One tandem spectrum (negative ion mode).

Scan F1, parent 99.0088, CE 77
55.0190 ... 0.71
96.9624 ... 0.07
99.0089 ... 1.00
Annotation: Likely formula C4H4O3 ([M-H]-, ion C4H3O3-). It comes off at 3.3 min.
Candidates for C4H4O3 [M-H]-, with the chance of each: 0.08 Succinic anhydride, O=C1CCC(=O)O1; 0.08 4-oxooxetane-2-carbaldehyde, O=CC1CC(=O)O1; 0.03 O=C(O)C1=CC1O (in silico); 0.03 O=C(O)C1C2OC21 (in silico); 0.78 something else
Peaks: 55.0190 C3H3O- (CO2 lost); 99.0089 precursor

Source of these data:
Species: Escherichia coli
MS platform: Thermo Orbitrap Exploris 240
Preparation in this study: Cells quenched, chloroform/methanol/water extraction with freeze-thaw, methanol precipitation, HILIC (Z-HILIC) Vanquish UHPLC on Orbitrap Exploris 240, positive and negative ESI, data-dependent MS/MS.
Material: bacterial cell pellet
Dose: 4x MIC
Strain: clinical isolate
Time: 0 h
Study: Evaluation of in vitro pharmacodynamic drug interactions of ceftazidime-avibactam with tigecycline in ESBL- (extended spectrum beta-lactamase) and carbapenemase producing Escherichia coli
